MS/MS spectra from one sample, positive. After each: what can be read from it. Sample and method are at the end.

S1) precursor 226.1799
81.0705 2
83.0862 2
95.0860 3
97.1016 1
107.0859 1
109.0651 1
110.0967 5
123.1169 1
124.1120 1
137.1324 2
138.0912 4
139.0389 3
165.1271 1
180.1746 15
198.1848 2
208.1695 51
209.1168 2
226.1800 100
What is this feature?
C13H24NO2+; most likely C13H23NO2 as [M+H]+. No structure assigned. tR 7.4 min.

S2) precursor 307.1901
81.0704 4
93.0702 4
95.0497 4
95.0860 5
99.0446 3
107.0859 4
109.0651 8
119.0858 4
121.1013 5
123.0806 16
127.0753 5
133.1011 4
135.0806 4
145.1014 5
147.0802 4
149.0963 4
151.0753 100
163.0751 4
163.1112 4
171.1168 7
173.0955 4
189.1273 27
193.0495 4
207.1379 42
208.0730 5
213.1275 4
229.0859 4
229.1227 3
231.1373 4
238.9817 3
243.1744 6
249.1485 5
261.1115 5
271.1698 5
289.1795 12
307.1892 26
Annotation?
Composition C18H27O4+; not identified further. tR 7.1 min.

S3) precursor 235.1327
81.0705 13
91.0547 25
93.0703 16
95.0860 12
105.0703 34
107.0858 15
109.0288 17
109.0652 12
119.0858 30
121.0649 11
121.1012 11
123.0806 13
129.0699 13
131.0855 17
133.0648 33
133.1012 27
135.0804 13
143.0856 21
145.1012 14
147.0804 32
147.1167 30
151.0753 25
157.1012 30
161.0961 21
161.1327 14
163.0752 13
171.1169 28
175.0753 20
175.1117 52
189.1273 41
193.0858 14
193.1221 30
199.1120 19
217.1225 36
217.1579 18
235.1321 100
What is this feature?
Level 3: related to the [M+H]+ ion of Terrecyclic Acid, C=C1C(=O)CC2C3CCC(C(=O)O)C12CC3(C)C, with -CH2 (-14.0157 Da). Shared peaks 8, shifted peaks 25. So [M+H]+ of C14H18O3. Likely change: one CH2 fewer (demethylated form or lower homolog). The formula is firmer than the structure. tR 7.2 min.

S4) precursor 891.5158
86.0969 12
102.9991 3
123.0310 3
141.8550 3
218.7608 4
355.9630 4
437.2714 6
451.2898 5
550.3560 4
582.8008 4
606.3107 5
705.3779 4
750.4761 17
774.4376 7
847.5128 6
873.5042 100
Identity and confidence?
No confident match or formula. tR 7.3 min.

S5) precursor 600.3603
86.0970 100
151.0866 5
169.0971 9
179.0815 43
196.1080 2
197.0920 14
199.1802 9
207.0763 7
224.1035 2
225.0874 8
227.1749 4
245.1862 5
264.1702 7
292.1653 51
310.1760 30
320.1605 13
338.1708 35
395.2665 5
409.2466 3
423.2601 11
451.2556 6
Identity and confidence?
C28H50N5O9+; most likely C28H49N5O9 as [M+H]+. No structure assigned. This ion alone may not settle the call. tR 7.1 min.

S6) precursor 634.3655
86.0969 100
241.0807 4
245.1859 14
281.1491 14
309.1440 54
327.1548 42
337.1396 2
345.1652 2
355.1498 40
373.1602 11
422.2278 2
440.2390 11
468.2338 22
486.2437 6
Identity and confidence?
No annotation. tR 7.4 min.

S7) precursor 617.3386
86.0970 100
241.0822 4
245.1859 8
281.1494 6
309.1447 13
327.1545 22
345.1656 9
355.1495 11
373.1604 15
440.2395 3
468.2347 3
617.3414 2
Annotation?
Unassigned. tR 7.3 min.

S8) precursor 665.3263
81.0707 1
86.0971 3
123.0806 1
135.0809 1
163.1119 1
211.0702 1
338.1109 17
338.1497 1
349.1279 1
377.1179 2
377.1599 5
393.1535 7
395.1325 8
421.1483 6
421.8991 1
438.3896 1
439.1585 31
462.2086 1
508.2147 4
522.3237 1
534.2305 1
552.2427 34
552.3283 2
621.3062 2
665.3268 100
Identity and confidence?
C32H46N6NaO8+; most likely C32H46N6O8 as [M+Na]+. No structure assigned. tR 8.0 min.

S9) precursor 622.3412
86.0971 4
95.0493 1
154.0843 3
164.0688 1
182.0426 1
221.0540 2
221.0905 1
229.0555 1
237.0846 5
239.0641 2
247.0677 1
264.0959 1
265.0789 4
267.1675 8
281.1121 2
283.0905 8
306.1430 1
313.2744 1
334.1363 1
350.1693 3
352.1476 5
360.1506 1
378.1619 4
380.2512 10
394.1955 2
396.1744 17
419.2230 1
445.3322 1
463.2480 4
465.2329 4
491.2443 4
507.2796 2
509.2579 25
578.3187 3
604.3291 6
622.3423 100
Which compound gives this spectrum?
C28H49N5NaO9+; most likely C28H49N5O9 as [M+Na]+. No structure assigned. tR 7.6 min.

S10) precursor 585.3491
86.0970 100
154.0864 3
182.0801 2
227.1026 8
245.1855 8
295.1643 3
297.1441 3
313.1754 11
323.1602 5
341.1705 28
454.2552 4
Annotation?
Not annotated. tR 7.9 min.

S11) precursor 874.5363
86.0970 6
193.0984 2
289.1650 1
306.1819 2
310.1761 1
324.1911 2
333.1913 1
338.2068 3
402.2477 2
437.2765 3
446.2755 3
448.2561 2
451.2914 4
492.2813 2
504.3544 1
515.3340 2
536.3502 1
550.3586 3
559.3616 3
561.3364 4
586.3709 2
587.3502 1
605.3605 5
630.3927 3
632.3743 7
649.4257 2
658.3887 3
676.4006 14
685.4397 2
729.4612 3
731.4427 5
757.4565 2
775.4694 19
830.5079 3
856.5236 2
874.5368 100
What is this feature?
No annotation. tR 7.5 min.

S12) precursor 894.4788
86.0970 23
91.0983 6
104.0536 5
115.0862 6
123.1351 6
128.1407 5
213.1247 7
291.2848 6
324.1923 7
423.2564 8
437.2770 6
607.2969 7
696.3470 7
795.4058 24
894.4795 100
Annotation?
No annotation. tR 7.7 min.

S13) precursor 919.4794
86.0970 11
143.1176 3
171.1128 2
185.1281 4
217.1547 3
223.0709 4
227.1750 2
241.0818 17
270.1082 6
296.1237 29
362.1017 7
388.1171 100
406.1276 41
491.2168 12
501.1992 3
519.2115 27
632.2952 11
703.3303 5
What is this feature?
No annotation. tR 7.3 min.

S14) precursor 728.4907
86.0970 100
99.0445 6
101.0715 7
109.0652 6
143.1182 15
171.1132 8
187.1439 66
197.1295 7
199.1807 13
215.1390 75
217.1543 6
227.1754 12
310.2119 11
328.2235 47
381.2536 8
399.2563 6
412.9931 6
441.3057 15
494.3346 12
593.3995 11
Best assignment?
C35H66N7O9+; most likely C35H65N7O9 as [M+H]+. No structure assigned. Likely class: Carboxylic acids and derivatives. tR 7.6 min.

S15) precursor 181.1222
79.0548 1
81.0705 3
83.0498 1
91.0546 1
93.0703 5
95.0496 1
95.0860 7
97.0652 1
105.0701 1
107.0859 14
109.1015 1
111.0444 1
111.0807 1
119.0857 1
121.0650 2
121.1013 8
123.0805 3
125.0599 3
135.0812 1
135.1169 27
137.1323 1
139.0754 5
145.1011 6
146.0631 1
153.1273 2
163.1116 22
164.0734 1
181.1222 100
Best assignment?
C11H16O2, seen as [M+H]+. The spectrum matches Dihydroactinidiolide, CC1(C)CCCC2(C)OC(=O)C=C12 (MSI level 2). Class: Organoheterocyclic compounds > Benzofurans. tR 7.7 min.

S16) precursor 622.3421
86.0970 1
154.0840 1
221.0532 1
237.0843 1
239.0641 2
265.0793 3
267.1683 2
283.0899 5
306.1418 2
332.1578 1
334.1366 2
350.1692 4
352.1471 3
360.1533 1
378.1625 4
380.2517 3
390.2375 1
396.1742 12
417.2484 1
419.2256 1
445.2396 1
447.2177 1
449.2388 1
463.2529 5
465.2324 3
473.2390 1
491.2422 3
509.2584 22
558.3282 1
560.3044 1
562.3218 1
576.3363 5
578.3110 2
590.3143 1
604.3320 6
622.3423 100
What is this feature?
C28H49N5NaO9+; most likely C28H49N5O9 as [M+Na]+. No structure assigned. tR 7.1 min.

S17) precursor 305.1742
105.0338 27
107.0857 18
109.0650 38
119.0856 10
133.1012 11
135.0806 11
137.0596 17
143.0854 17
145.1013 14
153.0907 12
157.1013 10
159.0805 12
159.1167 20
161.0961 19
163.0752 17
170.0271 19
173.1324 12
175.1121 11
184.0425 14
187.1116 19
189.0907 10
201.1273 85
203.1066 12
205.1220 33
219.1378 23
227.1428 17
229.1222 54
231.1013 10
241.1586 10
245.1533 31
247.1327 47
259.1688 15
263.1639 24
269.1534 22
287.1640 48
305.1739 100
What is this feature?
Composition C18H25O4+; not identified further. tR 7.3 min.

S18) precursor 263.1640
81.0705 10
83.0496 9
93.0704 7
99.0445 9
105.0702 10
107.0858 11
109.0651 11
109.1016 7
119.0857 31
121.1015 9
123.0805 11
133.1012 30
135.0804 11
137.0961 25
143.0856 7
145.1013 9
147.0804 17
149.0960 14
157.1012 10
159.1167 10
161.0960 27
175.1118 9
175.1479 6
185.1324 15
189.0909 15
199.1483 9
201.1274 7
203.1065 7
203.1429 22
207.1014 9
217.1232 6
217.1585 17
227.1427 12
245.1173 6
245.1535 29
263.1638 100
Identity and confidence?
Composition C16H23O3+; not identified further. tR 7.7 min.

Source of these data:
Source given for the study: environmental samples
Acquired on: Q Exactive
Preparation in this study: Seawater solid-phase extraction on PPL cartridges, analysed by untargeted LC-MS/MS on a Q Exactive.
Material: coastal sea water DOM
Extract: PPL solid-phase extraction
Data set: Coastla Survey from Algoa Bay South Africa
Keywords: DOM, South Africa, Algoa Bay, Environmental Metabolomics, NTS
